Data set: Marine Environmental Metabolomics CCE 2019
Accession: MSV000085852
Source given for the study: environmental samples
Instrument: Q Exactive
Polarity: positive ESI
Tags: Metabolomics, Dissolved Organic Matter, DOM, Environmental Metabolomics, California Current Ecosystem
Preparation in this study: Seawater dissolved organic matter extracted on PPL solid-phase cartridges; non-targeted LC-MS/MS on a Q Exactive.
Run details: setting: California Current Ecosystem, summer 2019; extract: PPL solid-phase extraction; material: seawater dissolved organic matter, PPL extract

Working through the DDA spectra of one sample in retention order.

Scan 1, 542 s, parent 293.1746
95.086  43 [C7H11+ (C10H14O4 lost)]
133.102  50
161.133  43 [C12H17+ (C5H8O4 lost)]
173.133  41 [C13H17+ (C4H8O4 lost)]
229.159  52 [C16H21O+ (CH2O2 + H2O lost)]
233.153  55
247.170  74 [C16H23O2+ (CH2O2 lost)]
257.153  43
275.165  98 [C17H23O3+ (H2O lost)]
293.175  100 [C17H25O4+ (precursor)]
Result: Ion formula C17H25O4+; adduct and structure open.

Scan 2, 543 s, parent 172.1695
85.102  1
88.076  22 [C4H10NO+ (C6H12 lost)]
95.086  1 [C7H11+ (C3H11NO lost)]
100.076  1 [C5H10NO+ (C5H12 lost)]
102.092  13 [C5H12NO+ (C5H10 lost)]
116.107  3 [C6H14NO+ (C4H8 lost)]
130.123  1
172.170  100 [C10H22NO+ (precursor)]
Result: Ion C10H22NO+, likely [M+H]+ of C10H21NO; structure open.
Structure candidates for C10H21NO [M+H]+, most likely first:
  Decanamide, CCCCCCCCCC(N)=O (20%)
  not listed (80%)

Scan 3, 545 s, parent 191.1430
95.086  11 [C7H11+ (C6H8O lost)]
107.086  5 [C8H11+ (C5H8O lost)]
121.065  30 [C8H9O+ (C5H10 lost)]
131.086  5 [C10H11+ (C3H8O lost)]
133.101  8
135.081  5 [C9H11O+ (C4H8 lost)]
145.101  14
149.097  5 [C10H13O+ (C3H6 lost)]
173.096  9
191.143  100 [C13H19O+ (precursor)]
Result: Ion formula C13H19O+; adduct and structure open.

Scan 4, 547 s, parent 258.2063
81.070  11 [C6H9+ (C8H19NO3 lost)]
83.086  7 [C6H11+ (C8H17NO3 lost)]
95.086  8 [C7H11+ (C7H17NO3 lost)]
107.086  8 [C8H11+ (C6H17NO3 lost)]
163.148  23 [C12H19+ (C2H9NO3 lost)]
173.133  8 [C13H17+ (CH11NO3 lost)]
180.175  25 [C12H22N+ (C2H6O3 lost)]
181.159  10 [C12H21O+ (C2H7NO2 lost)]
208.170  11 [C13H22NO+ (CH6O2 lost)]
226.180  100 [C13H24NO2+ (CH4O lost)]
Result: Ion C14H28NO3+, likely [M+H]+ of C14H27NO3; structure open. Likely class: Fatty Acyls.
Structure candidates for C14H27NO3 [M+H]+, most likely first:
  COC(=O)CCCCCCCCCCCC(N)=O (in silico) (9%)
  14-amino-14-oxotetradecanoic acid, NC(=O)CCCCCCCCCCCCC(=O)O (in silico) (3%)
  not listed (88%)

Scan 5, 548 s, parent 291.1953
145.101  30
157.101  31
171.117  34 [C13H15+ (C5H12O3 lost)]
173.133  32 [C13H17+ (C5H10O3 lost)]
185.133  30 [C14H17+ (C4H10O3 lost)]
231.138  44 [C15H19O2+ (C3H8O lost)]
245.154  61 [C16H21O2+ (C2H6O lost)]
273.149  54
273.185  100 [C18H25O2+ (H2O lost)]
291.196  93 [C18H27O3+ (precursor)]
Result: Ion formula C18H27O3+; adduct and structure open.

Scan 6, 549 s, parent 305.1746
107.086  28 [C8H11+ (C10H14O4 lost)]
157.101  25
159.117  27 [C12H15+ (C6H10O4 lost)]
163.076  38
241.159  41 [C17H21O+ (CH2O2 + H2O lost)]
245.154  26 [C16H21O2+ (C2H4O2 lost)]
259.170  55 [C17H23O2+ (CH2O2 lost)]
269.155  26 [C18H21O2+ (2 H2O lost)]
287.165  80 [C18H23O3+ (H2O lost)]
305.175  100 [C18H25O4+ (precursor)]
Result: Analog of parthenolide (C=C1C(=O)OC2C1CCC(C)=CCCC1(C)OC21); mass difference +56.0262, +C3H4O. That gives C18H24O4 ([M+H]+). The link is tentative.

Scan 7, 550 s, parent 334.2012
171.117  12 [C13H15+ (C6H13NO4 lost)]
211.148  12 [C16H19+ (C3H9NO4 lost)]
225.164  10 [C17H21+ (C2H7NO4 lost)]
253.160  11 [C18H21O+ (CH7NO3 lost)]
257.154  14 [C17H21O2+ (C2H7NO2 lost)]
271.169  56 [C18H23O2+ (CH5NO2 lost)]
281.154  10 [C19H21O2+ (2 H2O + NH3 lost)]
299.164  48 [C19H23O3+ (H2O + NH3 lost)]
317.175  100 [C19H25O4+ (NH3 lost)]
334.205  20 [C19H28NO4+ (precursor)]
Result: Ion C19H28NO4+, likely [M+NH4]+ of C19H24O4; structure open.

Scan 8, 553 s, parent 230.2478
83.086  11 [C6H11+ (C8H21NO lost)]
95.086  4
97.102  10 [C7H13+ (C7H19NO lost)]
110.105  3
212.237  100 [C14H30N+ (H2O lost)]
230.248  14 [C14H32NO+ (precursor)]
Result: Ion C14H32NO+, likely [M+H]+ of C14H31NO; structure open.

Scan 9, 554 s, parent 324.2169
109.065  7 [C7H9O+]
113.096  8 [C7H13O+]
155.107  37 [C9H15O2+ (C9H15NO2 lost)]
193.159  32 [C13H21O+ (C5H9NO3 lost)]
233.154  100 [C15H21O2+ (C3H9NO2 lost)]
261.185  16 [C17H25O2+ (CH5NO2 lost)]
271.170  7 [C18H23O2+ (2 H2O + NH3 lost)]
289.180  25 [C18H25O3+ (H2O + NH3 lost)]
307.154  10
307.191  30 [C18H27O4+ (NH3 lost)]
Result: Ion formula C18H30NO4+; adduct and structure open.

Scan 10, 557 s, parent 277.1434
149.023  100 [C8H5O3+ (C8H16O lost)]
161.096  25 [C11H13O+ (C5H8O3 lost)]
171.117  24 [C13H15+ (C3H6O4 lost)]
179.106  45 [C11H15O2+ (C5H6O2 lost)]
217.122  34 [C14H17O2+ (C2H4O2 lost)]
231.138  26 [C15H19O2+ (CH2O2 lost)]
231.174  30
259.133  31 [C16H19O3+ (H2O lost)]
259.169  49
277.145  46 [C16H21O4+ (precursor)]
Result: Ion formula C16H21O4+; adduct and structure open.

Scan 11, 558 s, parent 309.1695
119.086  5 [C9H11+ (C8H14O5 lost)]
121.101  5 [C9H13+ (C8H12O5 lost)]
133.101  7
203.106  10
207.101  14
245.154  5 [C16H21O2+ (CH2O2 + H2O lost)]
263.164  100 [C16H23O3+ (CH2O2 lost)]
291.159  97 [C17H23O4+ (H2O lost)]
291.193  7
309.173  9 [C17H25O5+ (precursor)]
Result: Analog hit: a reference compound | CC(C(=O)O)=C1CCC2(C)CCC(O)C(C)C2C1=O | [M+H]+ | delta +42.0106 | +C2H2O. Ion C17H25O5+, neutral C17H24O5. Treat the relationship as a lead only.

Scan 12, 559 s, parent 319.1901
107.086  32 [C8H11+]
113.060  35 [C6H9O2+]
157.101  37
159.117  37 [C12H15+ (C7H12O4 lost)]
171.117  41 [C13H15+ (C6H12O4 lost)]
259.169  37
273.185  60 [C18H25O2+ (CH2O2 lost)]
283.170  38 [C19H23O2+ (2 H2O lost)]
301.181  81 [C19H25O3+ (H2O lost)]
319.191  100 [C19H27O4+ (precursor)]
Result: Ion formula C19H27O4+; adduct and structure open.

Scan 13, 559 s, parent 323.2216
91.055  44 [C7H7+]
107.086  49 [C8H11+]
119.086  58 [C9H11+]
121.101  63 [C9H13+]
133.101  100
145.101  48
147.117  72 [C11H15+ (C8H16O4 lost)]
213.164  81 [C16H21+ (C3H10O4 lost)]
231.174  69 [C16H23O+ (C3H8O3 lost)]
323.224  43 [C19H31O4+ (precursor)]
Result: Ion formula C19H31O4+; adduct and structure open.

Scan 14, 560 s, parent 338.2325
123.117  34 [C9H15+]
201.164  21 [C15H21+ (C4H11NO4 lost)]
275.165  15 [C17H23O3+ (C2H9NO lost)]
275.201  37 [C18H27O2+ (CH5NO2 lost)]
293.211  51 [C18H29O3+ (CH3NO lost)]
303.159  21
303.195  25 [C19H27O3+ (H2O + NH3 lost)]
321.169  41
321.206  100 [C19H29O4+ (NH3 lost)]
338.233  17 [C19H32NO4+ (precursor)]
Result: Ion C19H32NO4+, likely [M+NH4]+ of C19H28O4; structure open.

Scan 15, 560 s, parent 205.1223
95.050  6 [C6H7O+ (C7H10O lost)]
107.086  13 [C8H11+ (C5H6O2 lost)]
113.060  6 [C6H9O2+ (C7H8 lost)]
119.086  9 [C9H11+ (C4H6O2 lost)]
131.086  7 [C10H11+ (C3H6O2 lost)]
145.101  6
159.117  27 [C12H15+ (CH2O2 lost)]
163.112  8 [C11H15O+ (C2H2O lost)]
187.112  13 [C13H15O+ (H2O lost)]
205.122  100 [C13H17O2+ (precursor)]
Result: Ion formula C13H17O2+; adduct and structure open.

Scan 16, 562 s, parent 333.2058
107.086  11 [C8H11+]
145.101  11
157.101  13
159.117  12 [C12H15+ (C8H14O4 lost)]
171.117  12 [C13H15+ (C7H14O4 lost)]
185.133  11 [C14H17+ (C6H12O4 lost)]
273.185  14
277.144  11 [C16H21O4+ (C4H8 lost)]
315.195  26 [C20H27O3+ (H2O lost)]
333.206  100 [C20H29O4+ (precursor)]
Result: Ion formula C20H29O4+; adduct and structure open.

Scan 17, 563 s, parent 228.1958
81.071  41 [C6H9+ (C7H17NO2 lost)]
83.086  34 [C6H11+ (C7H15NO2 lost)]
95.086  100 [C7H11+ (C6H15NO2 lost)]
97.102  27 [C7H13+ (C6H13NO2 lost)]
109.102  63 [C8H13+ (C5H13NO2 lost)]
119.086  19 [C9H11+ (C4H15NO2 lost)]
133.101  22
175.148  67 [C13H19+ (2 H2O + NH3 lost)]
193.159  29 [C13H21O+ (H2O + NH3 lost)]
228.197  13 [C13H26NO2+ (precursor)]
Result: Ion formula C13H26NO2+; adduct and structure open. Likely class: Fatty Acyls.

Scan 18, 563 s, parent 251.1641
107.086  26 [C8H11+ (C7H12O3 lost)]
109.102  29 [C8H13+ (C7H10O3 lost)]
135.080  38 [C9H11O+ (C6H12O2 lost)]
159.117  32 [C12H15+ (C3H8O3 lost)]
173.133  32 [C13H17+ (C2H6O3 lost)]
177.091  28 [C11H13O2+ (C4H10O lost)]
191.143  59 [C13H19O+ (C2H4O2 lost)]
219.138  53 [C14H19O2+ (CH4O lost)]
233.153  56 [C15H21O2+ (H2O lost)]
251.164  100 [C15H23O3+ (precursor)]
Result: Ion C15H23O3+, likely [M+H]+ of C15H22O3; structure open.

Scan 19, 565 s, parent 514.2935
86.097  22 [C5H12N+]
93.070  13 [C7H9+]
104.108  74 [C5H14NO+]
119.086  13 [C9H11+]
125.000  14 [C2H6O4P+]
133.101  16
135.080  14 [C9H11O+]
184.073  100 [C5H15NO4P+]
214.126  16
514.293  17 [C26H45NO7P+ (precursor)]
Result: Level 3: LPC 18:5 | C26H44NO7P | [M+H]+. Double-bond position and branching are not determined.

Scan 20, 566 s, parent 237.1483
105.070  23 [C8H9+ (C6H12O3 lost)]
113.024  26
121.101  31 [C9H13+ (C5H8O3 lost)]
133.101  38
159.116  20 [C12H15+ (C2H6O3 lost)]
173.133  78 [C13H17+ (CH2O2 + H2O lost)]
177.127  46 [C12H17O+ (C2H4O2 lost)]
205.123  19
219.138  65 [C14H19O2+ (H2O lost)]
237.147  100 [C14H21O3+ (precursor)]
Result: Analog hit: parthenolide | C=C1C(=O)OC2C1CCC(C)=CCCC1(C)OC21 | [M+H]+ | delta -12.0000 | -C. That gives C14H20O3 ([M+H]+). The formula is firmer than the structure.

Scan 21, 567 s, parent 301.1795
159.117  21 [C12H15+ (C7H10O3 lost)]
171.117  20 [C13H15+ (C6H10O3 lost)]
213.127  18 [C15H17O+ (C4H8O2 lost)]
241.122  18 [C16H17O2+ (C3H8O lost)]
241.159  20 [C17H21O+ (C2H4O2 lost)]
255.139  23 [C17H19O2+ (C2H6O lost)]
255.175  31 [C18H23O+ (CH2O2 lost)]
283.133  23
283.169  45 [C19H23O2+ (H2O lost)]
301.180  100 [C19H25O3+ (precursor)]
Result: Ion formula C19H25O3+; adduct and structure open.

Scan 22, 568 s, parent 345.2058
119.086  30 [C9H11+]
133.102  30
145.101  30
171.117  34 [C13H15+ (C8H14O4 lost)]
285.149  31 [C18H21O3+ (C3H8O lost)]
299.164  41 [C19H23O3+ (C2H6O lost)]
299.201  34 [C20H27O2+ (CH2O2 lost)]
327.158  54
327.196  60 [C21H27O3+ (H2O lost)]
345.206  100 [C21H29O4+ (precursor)]
Result: Ion formula C21H29O4+; adduct and structure open.
Structure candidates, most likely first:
  17,21-dihydroxy-5beta-pregnane-3,11,20-trione, CC12CCC(=O)CC1CCC1C2C(=O)CC2(C)C1CCC2(O)C(=O)CO as [M+H-H2O]+ (7%)
  C=CC1(C)C(=O)C=C2C3(CCC4(C)C2(C)CC(=O)C(O)C4(C)C)OC13 as [M+H]+ (4%)
  not listed (89%)

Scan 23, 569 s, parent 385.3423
102.055  4
116.071  69 [C5H10NO2+]
214.180  100 [C12H24NO2+ (C10H21NO lost)]
325.321  7
385.342  38 [C22H45N2O3+ (precursor)]
Result: Ion C22H45N2O3+, likely [M+H]+ of C22H44N2O3; structure open. Likely class: Organonitrogen compounds.

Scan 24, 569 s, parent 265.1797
131.086  5 [C10H11+ (C6H14O3 lost)]
145.101  24
159.117  23 [C12H15+ (C4H10O3 lost)]
191.107  14 [C12H15O2+ (C4H10O lost)]
201.164  24 [C15H21+ (CH2O2 + H2O lost)]
205.122  10 [C13H17O2+ (C3H8O lost)]
219.138  16 [C14H19O2+ (C2H6O lost)]
219.173  6
247.169  100 [C16H23O2+ (H2O lost)]
265.182  5 [C16H25O3+ (precursor)]
Result: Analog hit: parthenolide | C=C1C(=O)OC2C1CCC(C)=CCCC1(C)OC21 | [M+H]+ | delta +16.0313 | +CH4. Likely C16H24O3, observed as [M+H]+. The link is tentative.

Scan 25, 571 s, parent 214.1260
95.086  4
96.090  3
102.001  100 [C3H4NOS+ (C8H16 lost)]
214.126  48 [C11H20NOS+ (precursor)]
Result: Octhilinone, CCCCCCCCn1sccc1=O; C11H19NOS, [M+H]+. No standard was run.
Structure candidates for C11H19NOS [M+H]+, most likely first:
  Octhilinone, CCCCCCCCn1sccc1=O (94%)
  not listed (6%)

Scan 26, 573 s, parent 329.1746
91.055  52 [C7H7+]
107.086  19 [C8H11+]
119.086  20 [C9H11+]
129.019  28 [C5H5O4+]
145.102  18
269.154  25 [C18H21O2+ (C2H4O2 lost)]
283.169  38 [C19H23O2+ (CH2O2 lost)]
284.201  29
311.165  41 [C20H23O3+ (H2O lost)]
329.175  100 [C20H25O4+ (precursor)]
Result: Ion formula C20H25O4+; adduct and structure open.

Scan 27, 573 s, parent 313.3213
130.159  2
142.159  49 [C9H20N+ (C10H21NO lost)]
172.170  62 [C10H22NO+ (C9H19N lost)]
184.170  2
313.321  100 [C19H41N2O+ (precursor)]
Result: Ion C19H41N2O+, likely [M+H]+ of C19H40N2O; structure open. Likely class: Carboxylic acids and derivatives.
Structure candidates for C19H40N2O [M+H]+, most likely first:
  CCCCCCCCNCCC(=O)NCCCCCCCC (in silico) (10%)
  not listed (90%)

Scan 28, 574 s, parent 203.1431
105.070  8 [C8H9+ (C6H10O lost)]
119.086  14 [C9H11+ (C5H8O lost)]
133.101  14
147.081  9 [C10H11O+ (C4H8 lost)]
157.101  17
159.117  9 [C12H15+ (C2H4O lost)]
161.096  100 [C11H13O+ (C3H6 lost)]
175.112  13 [C12H15O+ (C2H4 lost)]
185.096  13
203.143  66 [C14H19O+ (precursor)]
Result: Ion formula C14H19O+; adduct and structure open.

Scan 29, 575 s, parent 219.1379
119.086  10 [C9H11+ (C5H8O2 lost)]
131.086  24 [C10H11+ (C4H8O2 lost)]
145.101  30
159.081  9 [C11H11O+ (C3H8O lost)]
159.117  15 [C12H15+ (C2H4O2 lost)]
173.133  91 [C13H17+ (CH2O2 lost)]
177.091  13 [C11H13O2+ (C3H6 lost)]
191.143  12 [C13H19O+ (CO lost)]
201.128  13 [C14H17O+ (H2O lost)]
219.138  100 [C14H19O2+ (precursor)]
Result: Level 3: related to the [M+H-H2O]+ ion of parthenolide, C=C1C(=O)OC2C1CCC(C)=CCCC1(C)OC21, with -C (-12.0000 Da). That gives C14H19O2+. The formula is firmer than the structure.

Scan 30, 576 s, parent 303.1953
95.086  18 [C7H11+]
107.086  16 [C8H11+ (C11H16O3 lost)]
123.081  21 [C8H11O+ (C11H16O2 lost)]
133.101  19
151.075  23 [C9H11O2+ (C10H16O lost)]
243.138  17 [C16H19O2+ (C3H8O lost)]
257.153  21 [C17H21O2+ (C2H6O lost)]
285.149  20
285.185  33 [C19H25O2+ (H2O lost)]
303.196  100 [C19H27O3+ (precursor)]
Result: Ion formula C19H27O3+; adduct and structure open.

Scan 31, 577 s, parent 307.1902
95.086  26 [C7H11+]
107.086  26 [C8H11+]
121.102  41 [C9H13+ (C9H14O4 lost)]
167.070  100 [C9H11O3+ (C9H16O lost)]
229.158  24 [C16H21O+ (C2H6O3 lost)]
243.175  29 [C17H23O+ (CH2O2 + H2O lost)]
261.185  40 [C17H25O2+ (CH2O2 lost)]
271.169  35 [C18H23O2+ (2 H2O lost)]
289.180  100 [C18H25O3+ (H2O lost)]
307.190  69 [C18H27O4+ (precursor)]
Result: Ion formula C18H27O4+; adduct and structure open.

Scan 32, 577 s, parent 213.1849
81.071  60 [C6H9+ (C7H16O2 lost)]
93.070  22 [C7H9+ (C6H16O2 lost)]
95.086  74 [C7H11+ (C6H14O2 lost)]
107.086  27 [C8H11+ (C5H14O2 lost)]
109.102  21 [C8H13+ (C5H12O2 lost)]
121.101  37
135.117  29 [C10H15+ (C3H10O2 lost)]
157.101  18
177.164  28 [C13H21+ (2 H2O lost)]
213.185  100 [C13H25O2+ (precursor)]
Result: Ion formula C13H25O2+; adduct and structure open.

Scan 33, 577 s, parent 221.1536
119.086  7 [C9H11+ (C5H10O2 lost)]
121.102  9 [C9H13+ (C5H8O2 lost)]
133.101  14
151.076  7 [C9H11O2+ (C5H10 lost)]
161.096  6 [C11H13O+ (C3H8O lost)]
161.133  28 [C12H17+ (C2H4O2 lost)]
175.112  6 [C12H15O+ (C2H6O lost)]
175.148  8 [C13H19+ (CH2O2 lost)]
203.143  5 [C14H19O+ (H2O lost)]
221.154  100 [C14H21O2+ (precursor)]
Result: Ion formula C14H21O2+; adduct and structure open.

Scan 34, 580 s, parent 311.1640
95.086  14 [C7H11+]
157.101  10
159.117  10 [C12H15+ (C8H8O3 lost)]
209.117  15 [C12H17O3+ (C8H6 lost)]
237.128  100 [C17H17O+ (C3H6O2 lost)]
251.143  14 [C18H19O+ (C2H4O2 lost)]
265.159  12 [C19H21O+ (CH2O2 lost)]
279.138  31
293.155  12 [C20H21O2+ (H2O lost)]
311.164  73 [C20H23O3+ (precursor)]
Result: Ion formula C20H23O3+; adduct and structure open.

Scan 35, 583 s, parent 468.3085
86.097  17 [C5H12N+]
104.107  86 [C5H14NO+]
125.000  8 [C2H6O4P+]
184.073  100 [C5H15NO4P+]
285.242  3
450.298  10 [C22H45NO6P+ (H2O lost)]
468.309  18 [C22H47NO7P+ (precursor)]
Result: Level 3: LPC 14:0 | C22H46NO7P | [M+H]+. The spectrum gives chain length, not branching or attachment site.

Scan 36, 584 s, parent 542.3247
86.097  15 [C5H12N+]
104.107  11 [C5H14NO+]
125.000  7 [C2H6O4P+]
184.073  100 [C5H15NO4P+]
Result: Level 3: LPC 20:5 | C28H48NO7P | [M+H]+.

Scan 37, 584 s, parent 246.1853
95.086  12 [C7H11+ (C9H13NO lost)]
105.070  100 [C8H9+ (C8H15NO lost)]
109.102  19 [C8H13+ (C8H11NO lost)]
119.086  43 [C9H11+ (C7H13NO lost)]
145.101  11
169.101  8 [C13H13+ (C3H11NO lost)]
201.164  7 [C15H21+ (CH3NO lost)]
211.148  10 [C16H19+ (H2O + NH3 lost)]
229.159  23 [C16H21O+ (NH3 lost)]
246.185  17 [C16H24NO+ (precursor)]
Result: Ion formula C16H24NO+; adduct and structure open.

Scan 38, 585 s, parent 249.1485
85.065  12 [C5H9O+ (C10H12O2 lost)]
119.086  11 [C9H11+ (C6H10O3 lost)]
133.101  12
135.117  9 [C10H15+ (C5H6O3 lost)]
147.117  8 [C11H15+ (C4H6O3 lost)]
171.117  11 [C13H15+ (C2H6O3 lost)]
189.127  32 [C13H17O+ (C2H4O2 lost)]
203.143  15 [C14H19O+ (CH2O2 lost)]
231.138  18 [C15H19O2+ (H2O lost)]
249.148  100 [C15H21O3+ (precursor)]
Result: Ion formula C15H21O3+; adduct and structure open.
